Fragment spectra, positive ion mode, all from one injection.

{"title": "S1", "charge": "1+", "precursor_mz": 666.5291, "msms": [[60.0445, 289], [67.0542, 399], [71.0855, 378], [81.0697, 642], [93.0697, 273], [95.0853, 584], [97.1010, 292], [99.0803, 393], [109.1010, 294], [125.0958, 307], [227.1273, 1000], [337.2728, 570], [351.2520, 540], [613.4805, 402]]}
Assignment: Ion formula probably C39H72NO7+. This ion alone may not settle the call. Estimated probability 0.57. Retention time: 9.3 min.
Peak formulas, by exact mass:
  613.4805 C39H65O5+ loss of 2 H2O + NH3
  351.2520 C21H35O4+
  337.2728 C21H37O3+
  227.1273 C12H19O4+
  125.0958 C8H13O+
  109.1010 C8H13+
  99.0803 C6H11O+
  97.1010 C7H13+
  95.0853 C7H11+
  93.0697 C7H9+
  81.0697 C6H9+
  71.0855 C5H11+
  67.0542 C5H7+

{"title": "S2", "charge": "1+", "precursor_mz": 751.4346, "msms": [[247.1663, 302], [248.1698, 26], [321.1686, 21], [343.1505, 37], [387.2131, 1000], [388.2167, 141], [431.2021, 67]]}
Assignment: Unknown. Retention time: 4.5 min.

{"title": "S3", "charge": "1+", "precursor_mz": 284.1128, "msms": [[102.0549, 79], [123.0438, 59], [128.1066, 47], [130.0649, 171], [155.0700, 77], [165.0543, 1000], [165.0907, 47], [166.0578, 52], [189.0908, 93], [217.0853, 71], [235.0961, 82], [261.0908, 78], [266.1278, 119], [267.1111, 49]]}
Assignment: C13H18NO6+; most likely C13H17NO6 as [M+H]+. No structure assigned. Estimated probability 0.97. Retention time: 3.3 min.
Ranked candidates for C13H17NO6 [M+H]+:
  2-[(3,5-dimethoxybenzoyl)amino]-3-hydroxybutanoic acid, COc1cc(OC)cc(C(=O)NC(C(=O)O)C(C)O)c1 (in silico), p=0.07
  2-[(3,4-dimethoxybenzoyl)amino]-3-hydroxybutanoic acid, COc1ccc(C(=O)NC(C(=O)O)C(C)O)cc1OC, p=0.07
  not listed, p=0.86
Peak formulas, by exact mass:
  189.0908 C12H13O2+ loss of CH5NO4
  165.0907 C10H13O2+
  165.0543 C9H9O3+
  155.0700 C8H11O3+
  130.0649 C9H8N+
  128.1066 C7H14NO+
  123.0438 C7H7O2+
  102.0549 C4H8NO2+

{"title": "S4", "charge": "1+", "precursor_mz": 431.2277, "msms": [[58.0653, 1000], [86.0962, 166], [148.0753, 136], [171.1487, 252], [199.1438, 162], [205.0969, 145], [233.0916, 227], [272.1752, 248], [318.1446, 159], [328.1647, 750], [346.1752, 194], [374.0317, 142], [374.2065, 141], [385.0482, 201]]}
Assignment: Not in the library, but it fragments like Tentoxin (CC(C)CC1NC(=O)C(C)N(C)C(=O)CNC(=O)C(=Cc2ccccc2)N(C)C1=O) offset by +15.9949 = +O. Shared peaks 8, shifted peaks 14. So [M+H]+ of C22H30N4O5. The formula is firmer than the structure. Retention time: 3.8 min.
Peak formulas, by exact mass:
  374.2065 C20H28N3O4+ loss of C2H3NO
  346.1752 C18H24N3O4+ loss of C4H7NO
  328.1647 C18H22N3O3+
  318.1446 C16H20N3O4+
  272.1752 C16H22N3O+
  233.0916 C12H13N2O3+
  205.0969 C11H13N2O2+
  199.1438 C10H19N2O2+
  171.1487 C9H19N2O+
  148.0753 C9H10NO+
  86.0962 C5H12N+
  58.0653 C3H8N+

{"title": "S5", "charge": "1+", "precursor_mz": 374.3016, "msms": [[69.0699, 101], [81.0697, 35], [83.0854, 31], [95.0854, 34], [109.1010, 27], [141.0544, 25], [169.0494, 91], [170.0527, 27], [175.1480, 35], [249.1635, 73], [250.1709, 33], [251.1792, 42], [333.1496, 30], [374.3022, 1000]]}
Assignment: Ion formula C22H41NNaO2+; adduct and structure open. This ion alone may not settle the call. Estimated probability 0.98. Retention time: 7.7 min.
Peak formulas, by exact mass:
  374.3022 C22H41NNaO2+ precursor
  175.1480 C13H19+
  109.1010 C8H13+
  95.0854 C7H11+
  83.0854 C6H11+
  81.0697 C6H9+
  69.0699 C5H9+

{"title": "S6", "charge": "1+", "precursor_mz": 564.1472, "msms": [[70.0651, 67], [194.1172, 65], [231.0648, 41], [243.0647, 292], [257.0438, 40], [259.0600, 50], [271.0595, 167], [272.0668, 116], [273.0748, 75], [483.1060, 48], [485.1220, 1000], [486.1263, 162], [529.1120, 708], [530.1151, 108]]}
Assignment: C29H26NO11+; most likely C29H22O11 as [M+NH4]+. No structure assigned. Estimated probability 0.97. Retention time: 5.9 min.
Peak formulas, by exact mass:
  529.1120 C29H21O10+ loss of H2O + NH3
  485.1220 C28H21O8+ loss of CH5NO3
  483.1060 C28H19O8+ loss of CH7NO3
  273.0748 C15H13O5+
  272.0668 C15H12O5+•
  271.0595 C15H11O5+
  259.0600 C14H11O5+
  257.0438 C14H9O5+
  243.0647 C14H11O4+
  231.0648 C13H11O4+
  194.1172 C11H16NO2+

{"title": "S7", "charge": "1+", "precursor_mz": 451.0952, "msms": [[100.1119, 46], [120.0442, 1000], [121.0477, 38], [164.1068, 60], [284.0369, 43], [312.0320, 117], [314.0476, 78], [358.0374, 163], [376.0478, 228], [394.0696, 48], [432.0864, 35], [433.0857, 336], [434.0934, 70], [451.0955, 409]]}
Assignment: C23H19N2O6S+; most likely C23H18N2O6S as [M+H]+. No structure assigned. Estimated probability 0.94. Retention time: 5.4 min.
Peak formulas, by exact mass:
  451.0955 C23H19N2O6S+ precursor
  433.0857 C23H17N2O5S+ loss of H2O
  358.0374 C17H12NO6S+ loss of C6H7N
  314.0476 C16H12NO4S+
  312.0320 C16H10NO4S+
  284.0369 C15H10NO3S+
  120.0442 C7H6NO+

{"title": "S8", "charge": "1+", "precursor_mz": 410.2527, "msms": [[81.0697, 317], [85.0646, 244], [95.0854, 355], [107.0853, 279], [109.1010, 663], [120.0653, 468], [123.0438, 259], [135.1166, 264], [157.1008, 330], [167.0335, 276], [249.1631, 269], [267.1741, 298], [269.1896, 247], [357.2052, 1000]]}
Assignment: Ion formula C22H36NO6+; adduct and structure open. Estimated probability 0.97. Retention time: 5.1 min.
Peak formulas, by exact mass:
  357.2052 C22H29O4+ loss of 2 H2O + NH3
  269.1896 C19H25O+
  267.1741 C19H23O+
  249.1631 C19H21+
  167.0335 C8H7O4+
  157.1008 C12H13+
  135.1166 C10H15+
  123.0438 C7H7O2+
  109.1010 C8H13+
  107.0853 C8H11+
  95.0854 C7H11+
  85.0646 C5H9O+
  81.0697 C6H9+

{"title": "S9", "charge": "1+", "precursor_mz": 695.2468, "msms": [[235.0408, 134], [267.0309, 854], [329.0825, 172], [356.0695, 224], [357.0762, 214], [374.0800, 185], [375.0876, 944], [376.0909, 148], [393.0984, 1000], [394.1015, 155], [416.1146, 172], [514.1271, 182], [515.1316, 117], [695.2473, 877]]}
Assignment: Unassigned. Retention time: 4.5 min.

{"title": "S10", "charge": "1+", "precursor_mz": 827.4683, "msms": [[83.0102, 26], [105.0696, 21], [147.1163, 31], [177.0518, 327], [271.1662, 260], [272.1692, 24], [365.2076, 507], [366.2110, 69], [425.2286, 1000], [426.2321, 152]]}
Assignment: Ion formula C48H68NaO10+; adduct and structure open. Estimated probability 0.95. Retention time: 6.6 min.
Peak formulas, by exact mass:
  425.2286 C24H34NaO5+
  365.2076 C22H30NaO3+
  271.1662 C16H24NaO2+
  177.0518 C8H10NaO3+

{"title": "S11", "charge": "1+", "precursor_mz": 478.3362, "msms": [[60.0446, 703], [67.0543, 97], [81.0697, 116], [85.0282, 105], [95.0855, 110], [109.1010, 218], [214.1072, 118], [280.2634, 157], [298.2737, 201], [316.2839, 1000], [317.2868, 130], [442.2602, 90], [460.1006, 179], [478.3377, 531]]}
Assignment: Ion formula C24H48NO8+; adduct and structure open. Estimated probability 0.98. Retention time: 5.4 min.
Peak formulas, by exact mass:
  478.3377 C24H48NO8+ precursor
  316.2839 C18H38NO3+
  298.2737 C18H36NO2+
  280.2634 C18H34NO+
  214.1072 C10H16NO4+
  109.1010 C8H13+
  95.0855 C7H11+
  85.0282 C4H5O2+
  81.0697 C6H9+
  67.0543 C5H7+
  60.0446 C2H6NO+

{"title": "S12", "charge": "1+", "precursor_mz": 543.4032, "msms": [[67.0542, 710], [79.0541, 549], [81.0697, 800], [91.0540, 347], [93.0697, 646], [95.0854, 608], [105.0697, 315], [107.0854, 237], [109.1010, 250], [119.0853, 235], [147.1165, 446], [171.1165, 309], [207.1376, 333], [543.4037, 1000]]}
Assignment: Ion formula C34H55O5+; adduct and structure open. Estimated probability 0.93. Retention time: 9.2 min.
Peak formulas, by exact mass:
  543.4037 C34H55O5+ precursor
  207.1376 C13H19O2+
  171.1165 C13H15+
  147.1165 C11H15+
  119.0853 C9H11+
  109.1010 C8H13+
  107.0854 C8H11+
  105.0697 C8H9+
  95.0854 C7H11+
  93.0697 C7H9+
  91.0540 C7H7+
  81.0697 C6H9+
  79.0541 C6H7+
  67.0542 C5H7+

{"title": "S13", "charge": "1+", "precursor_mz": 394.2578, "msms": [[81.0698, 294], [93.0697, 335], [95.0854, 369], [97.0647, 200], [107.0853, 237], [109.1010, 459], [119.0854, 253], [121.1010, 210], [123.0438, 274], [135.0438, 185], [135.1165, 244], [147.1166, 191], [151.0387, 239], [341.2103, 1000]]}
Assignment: C22H36NO5+; most likely C22H32O5 as [M+NH4]+. No structure assigned. Estimated probability 0.98. Retention time: 5.2 min.
Peak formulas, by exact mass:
  341.2103 C22H29O3+ loss of 2 H2O + NH3
  151.0387 C8H7O3+
  147.1166 C11H15+
  135.1165 C10H15+
  135.0438 C8H7O2+
  123.0438 C7H7O2+
  119.0854 C9H11+
  109.1010 C8H13+
  107.0853 C8H11+
  97.0647 C6H9O+
  95.0854 C7H11+
  93.0697 C7H9+
  81.0698 C6H9+

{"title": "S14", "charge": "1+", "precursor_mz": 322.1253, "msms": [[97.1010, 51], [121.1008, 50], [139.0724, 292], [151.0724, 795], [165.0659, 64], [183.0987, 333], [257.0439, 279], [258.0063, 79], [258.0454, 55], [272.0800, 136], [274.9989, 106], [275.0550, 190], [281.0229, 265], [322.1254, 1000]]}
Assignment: Ion formula C14H21NNaO6+; adduct and structure open. This ion alone may not settle the call. Estimated probability 0.93. Retention time: 0.7 min.
Peak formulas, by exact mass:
  322.1254 C14H21NNaO6+ precursor
  183.0987 C8H16NaO3+
  151.0724 C7H12NaO2+
  139.0724 C6H12NaO2+
  97.1010 C7H13+

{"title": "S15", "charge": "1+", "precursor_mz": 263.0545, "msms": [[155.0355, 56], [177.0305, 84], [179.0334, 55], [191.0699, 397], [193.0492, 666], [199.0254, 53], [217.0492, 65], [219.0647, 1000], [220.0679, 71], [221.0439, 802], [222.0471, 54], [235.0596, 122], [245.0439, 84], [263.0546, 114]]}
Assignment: Ion formula C13H11O6+; adduct and structure open. Estimated probability 0.99. Retention time: 3.0 min.
Peak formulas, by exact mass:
  263.0546 C13H11O6+ precursor
  245.0439 C13H9O5+ loss of H2O
  235.0596 C12H11O5+ loss of CO
  221.0439 C11H9O5+ loss of C2H2O
  219.0647 C12H11O4+ loss of CO2
  217.0492 C12H9O4+ loss of CH2O2
  193.0492 C10H9O4+ loss of C3H2O2
  191.0699 C11H11O3+ loss of C2O3
  179.0334 C9H7O4+ loss of C4H4O2

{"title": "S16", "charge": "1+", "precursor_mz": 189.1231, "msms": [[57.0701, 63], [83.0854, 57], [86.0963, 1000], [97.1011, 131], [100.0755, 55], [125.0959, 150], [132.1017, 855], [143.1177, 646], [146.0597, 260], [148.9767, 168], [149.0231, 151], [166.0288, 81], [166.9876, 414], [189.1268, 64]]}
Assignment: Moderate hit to Gly-Leu, CC(C)CC(NC(=O)CN)C(=O)O; C8H16N2O3 as [M+H]+. The formula is firmer than the structure. Ambiguous: Gly-Ile (CCC(C)C(NC(=O)CN)C(=O)O) fits too. Retention time: 0.6 min.
Peak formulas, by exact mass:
  143.1177 C7H15N2O+ loss of CH2O2
  132.1017 C6H14NO2+ loss of C2H3NO
  86.0963 C5H12N+

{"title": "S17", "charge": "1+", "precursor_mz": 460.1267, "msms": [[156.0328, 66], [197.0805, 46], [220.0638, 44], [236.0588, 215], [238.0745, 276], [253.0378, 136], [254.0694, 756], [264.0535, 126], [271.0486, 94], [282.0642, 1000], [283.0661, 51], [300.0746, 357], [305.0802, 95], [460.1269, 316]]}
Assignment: Formula only (level 4): ion C18H16F2N9O4+; adduct uncertain. Retention time: 2.7 min.
Peak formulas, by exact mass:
  460.1269 C18H16F2N9O4+ precursor
  305.0802 C9H11F2N6O4+
  300.0746 C11H7FN9O+
  282.0642 C11H5FN9+
  264.0535 C7H8F2N5O4+
  238.0745 C6H10F2N5O3+
  236.0588 C6H8F2N5O3+
  220.0638 C6H8F2N5O2+
  197.0805 C10H13O4+

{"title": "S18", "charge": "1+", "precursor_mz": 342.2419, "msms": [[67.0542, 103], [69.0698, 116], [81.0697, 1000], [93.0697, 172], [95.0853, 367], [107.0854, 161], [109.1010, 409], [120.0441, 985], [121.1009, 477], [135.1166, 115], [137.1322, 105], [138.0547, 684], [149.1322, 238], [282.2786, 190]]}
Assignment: Ion formula C22H32NO2+; adduct and structure open. Class: Prenol lipids. Estimated probability 1.00. Retention time: 8.2 min.
Peak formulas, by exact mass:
  149.1322 C11H17+
  138.0547 C7H8NO2+
  137.1322 C10H17+
  135.1166 C10H15+
  120.0441 C7H6NO+
  109.1010 C8H13+
  107.0854 C8H11+
  95.0853 C7H11+
  93.0697 C7H9+
  81.0697 C6H9+
  69.0698 C5H9+
  67.0542 C5H7+

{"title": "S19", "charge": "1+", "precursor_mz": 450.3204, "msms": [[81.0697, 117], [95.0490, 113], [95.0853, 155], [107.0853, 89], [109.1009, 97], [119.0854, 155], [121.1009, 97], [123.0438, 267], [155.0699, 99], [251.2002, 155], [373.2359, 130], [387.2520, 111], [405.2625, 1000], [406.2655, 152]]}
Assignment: C26H44NO5+; most likely C26H40O5 as [M+NH4]+. No structure assigned. Estimated probability 0.95. Retention time: 6.9 min.
Peak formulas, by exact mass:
  405.2625 C24H37O5+ loss of C2H7N
  387.2520 C24H35O4+ loss of C2H9NO
  373.2359 C23H33O4+ loss of C3H11NO
  251.2002 C16H27O2+
  155.0699 C8H11O3+
  123.0438 C7H7O2+
  119.0854 C9H11+
  109.1009 C8H13+
  107.0853 C8H11+
  95.0853 C7H11+
  95.0490 C6H7O+
  81.0697 C6H9+

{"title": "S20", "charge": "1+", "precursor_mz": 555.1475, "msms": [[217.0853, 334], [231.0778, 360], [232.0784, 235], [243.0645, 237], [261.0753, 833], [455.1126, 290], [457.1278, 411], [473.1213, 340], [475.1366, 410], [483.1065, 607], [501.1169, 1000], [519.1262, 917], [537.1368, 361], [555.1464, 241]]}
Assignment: Best formula C22H19FN10O7 as [M+H]+; not identified further. Retention time: 3.5 min.
Peak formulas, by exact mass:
  555.1464 C22H20FN10O7+ precursor
  537.1368 C22H18FN10O6+ loss of H2O
  519.1262 C22H16FN10O5+ loss of 2 H2O
  501.1169 C22H14FN10O4+ loss of 3 H2O
  457.1278 C21H14FN10O2+ loss of CH6O5
  455.1126 C21H12FN10O2+
  243.0645 C14H11O4+
  217.0853 C13H13O3+

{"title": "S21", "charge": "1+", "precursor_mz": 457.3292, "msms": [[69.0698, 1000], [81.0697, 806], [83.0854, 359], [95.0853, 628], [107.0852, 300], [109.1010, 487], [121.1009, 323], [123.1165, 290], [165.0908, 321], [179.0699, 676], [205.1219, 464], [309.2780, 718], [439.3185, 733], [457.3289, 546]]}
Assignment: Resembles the [M+H]+ spectrum of Ergosterol peroxide (CC(C)C(C)C=CC(C)C1CCC2C1(C)CCC1C23C=CC2(CC(O)CCC12C)OO3, m/z 429.3363); the precursor differs by +CO. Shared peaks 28, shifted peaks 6. That gives C29H44O4 ([M+H]+). The scaffold is a hypothesis. Retention time: 8.6 min.
Peak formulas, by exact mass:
  457.3289 C29H45O4+ precursor
  439.3185 C29H43O3+ loss of H2O
  309.2780 C20H37O2+
  123.1165 C9H15+
  109.1010 C8H13+
  107.0852 C8H11+
  95.0853 C7H11+
  83.0854 C6H11+
  81.0697 C6H9+
  69.0698 C5H9+

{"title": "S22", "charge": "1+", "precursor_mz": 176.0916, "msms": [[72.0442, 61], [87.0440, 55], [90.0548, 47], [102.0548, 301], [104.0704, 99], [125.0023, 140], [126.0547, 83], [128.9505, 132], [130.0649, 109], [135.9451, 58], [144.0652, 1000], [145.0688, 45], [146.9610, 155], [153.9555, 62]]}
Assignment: C7H14NO4+; most likely C7H13NO4 as [M+H]+. No structure assigned. Estimated probability 0.93. Retention time: 0.6 min.
Peak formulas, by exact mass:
  144.0652 C6H10NO3+ loss of CH4O
  126.0547 C6H8NO2+ loss of CH6O2
  104.0704 C4H10NO2+ loss of C3H4O2
  102.0548 C4H8NO2+ loss of C3H6O2
  90.0548 C3H8NO2+ loss of C4H6O2
  87.0440 C4H7O2+ loss of C3H7NO2
  72.0442 C3H6NO+

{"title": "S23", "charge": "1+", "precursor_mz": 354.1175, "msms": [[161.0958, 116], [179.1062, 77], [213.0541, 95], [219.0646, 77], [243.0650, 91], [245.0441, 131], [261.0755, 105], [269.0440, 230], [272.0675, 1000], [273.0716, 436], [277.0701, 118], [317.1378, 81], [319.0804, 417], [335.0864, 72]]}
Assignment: C16H20NO8+; most likely C16H16O8 as [M+NH4]+. No structure assigned. Estimated probability 0.97. Retention time: 4.2 min.
Peak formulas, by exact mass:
  319.0804 C16H15O7+ loss of H2O + NH3
  277.0701 C14H13O6+ loss of C2H7NO2
  272.0675 C15H12O5+•
  269.0440 C15H9O5+ loss of CH11NO3
  261.0755 C14H13O5+ loss of C2H7NO3
  245.0441 C13H9O5+
  243.0650 C14H11O4+
  219.0646 C12H11O4+
  213.0541 C13H9O3+
  179.1062 C11H15O2+
  161.0958 C11H13O+

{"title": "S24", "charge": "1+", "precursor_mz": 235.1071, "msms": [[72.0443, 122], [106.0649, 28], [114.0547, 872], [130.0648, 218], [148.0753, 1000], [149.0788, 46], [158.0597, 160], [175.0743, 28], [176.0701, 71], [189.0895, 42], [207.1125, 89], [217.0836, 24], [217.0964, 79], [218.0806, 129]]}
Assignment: Ion formula C12H15N2O3+; adduct and structure open. Estimated probability 1.00. Retention time: 2.7 min.
Peak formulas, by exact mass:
  218.0806 C12H12NO3+ loss of NH3
  217.0964 C12H13N2O2+ loss of H2O
  207.1125 C11H15N2O2+ loss of CO
  176.0701 C10H10NO2+ loss of C2H5NO
  158.0597 C10H8NO+ loss of C2H7NO2
  148.0753 C9H10NO+ loss of C3H5NO2
  130.0648 C9H8N+
  114.0547 C5H8NO2+
  72.0443 C3H6NO+

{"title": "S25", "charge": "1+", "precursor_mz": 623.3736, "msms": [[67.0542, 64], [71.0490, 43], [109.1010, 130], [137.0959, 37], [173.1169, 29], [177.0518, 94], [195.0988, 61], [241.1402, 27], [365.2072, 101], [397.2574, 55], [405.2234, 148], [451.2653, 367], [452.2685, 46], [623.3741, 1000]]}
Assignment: C32H56NaO10+; most likely C32H56O10 as [M+Na]+. No structure assigned. Estimated probability 0.94. Retention time: 7.6 min.
Peak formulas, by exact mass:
  623.3741 C32H56NaO10+ precursor
  451.2653 C23H40NaO7+
  405.2234 C21H34NaO6+
  397.2574 C22H37O6+
  241.1402 C11H22NaO4+
  195.0988 C9H16NaO3+
  177.0518 C8H10NaO3+
  173.1169 C9H17O3+
  137.0959 C9H13O+
  109.1010 C8H13+
  71.0490 C4H7O+
  67.0542 C5H7+

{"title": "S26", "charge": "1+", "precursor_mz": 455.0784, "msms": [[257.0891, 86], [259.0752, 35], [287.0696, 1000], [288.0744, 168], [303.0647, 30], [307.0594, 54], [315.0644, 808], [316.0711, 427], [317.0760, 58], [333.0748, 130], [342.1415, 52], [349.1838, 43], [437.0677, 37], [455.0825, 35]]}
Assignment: No confident match or formula. Retention time: 3.7 min.

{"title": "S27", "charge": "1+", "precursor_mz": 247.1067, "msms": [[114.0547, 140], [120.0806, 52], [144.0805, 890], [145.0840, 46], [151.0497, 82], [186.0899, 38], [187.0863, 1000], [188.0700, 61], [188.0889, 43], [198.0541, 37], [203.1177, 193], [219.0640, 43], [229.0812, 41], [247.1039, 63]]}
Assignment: C13H15N2O3+; most likely C13H14N2O3 as [M+H]+. No structure assigned. Estimated probability 0.92. Retention time: 3.5 min.
Peak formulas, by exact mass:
  203.1177 C12H15N2O+ loss of CO2
  188.0700 C11H10NO2+ loss of C2H5NO
  187.0863 C11H11N2O+ loss of C2H4O2
  151.0497 C7H7N2O2+ loss of C6H8O
  144.0805 C10H10N+
  120.0806 C8H10N+
  114.0547 C5H8NO2+

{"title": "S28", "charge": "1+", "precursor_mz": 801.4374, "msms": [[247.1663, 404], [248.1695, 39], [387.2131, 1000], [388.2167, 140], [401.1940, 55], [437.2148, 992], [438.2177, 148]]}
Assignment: Unassigned. Retention time: 4.5 min.

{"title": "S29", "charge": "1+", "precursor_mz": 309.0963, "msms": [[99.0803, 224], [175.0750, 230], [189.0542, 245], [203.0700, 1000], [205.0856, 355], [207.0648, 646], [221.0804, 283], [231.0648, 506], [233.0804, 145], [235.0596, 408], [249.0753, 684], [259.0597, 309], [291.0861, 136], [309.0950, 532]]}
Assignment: Ion formula C15H17O7+; adduct and structure open. Estimated probability 1.00. Retention time: 4.0 min.
Peak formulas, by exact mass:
  309.0950 C15H17O7+ precursor
  291.0861 C15H15O6+ loss of H2O
  259.0597 C14H11O5+ loss of CH6O2
  249.0753 C13H13O5+ loss of C2H4O2
  235.0596 C12H11O5+ loss of C3H6O2
  233.0804 C13H13O4+ loss of C2H4O3
  231.0648 C13H11O4+ loss of C2H6O3
  221.0804 C12H13O4+ loss of C3H4O3
  207.0648 C11H11O4+
  205.0856 C12H13O3+
  203.0700 C12H11O3+
  189.0542 C11H9O3+
  175.0750 C11H11O2+
  99.0803 C6H11O+

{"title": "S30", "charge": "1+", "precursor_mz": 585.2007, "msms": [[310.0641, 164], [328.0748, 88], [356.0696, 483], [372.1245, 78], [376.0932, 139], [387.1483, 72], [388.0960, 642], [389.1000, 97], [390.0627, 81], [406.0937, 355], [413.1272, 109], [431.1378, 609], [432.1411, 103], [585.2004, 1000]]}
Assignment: Level 4: C26H26F2N8O6 | [M+H]+. Retention time: 4.8 min.

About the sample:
Source: Alternaria
MS platform: Q Exactive
Preparation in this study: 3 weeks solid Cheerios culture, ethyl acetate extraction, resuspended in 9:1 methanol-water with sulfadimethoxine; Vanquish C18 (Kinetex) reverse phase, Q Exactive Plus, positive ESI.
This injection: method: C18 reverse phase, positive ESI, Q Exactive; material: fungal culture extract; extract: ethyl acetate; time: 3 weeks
Study: Chemical and Genetic Fungal Diversity
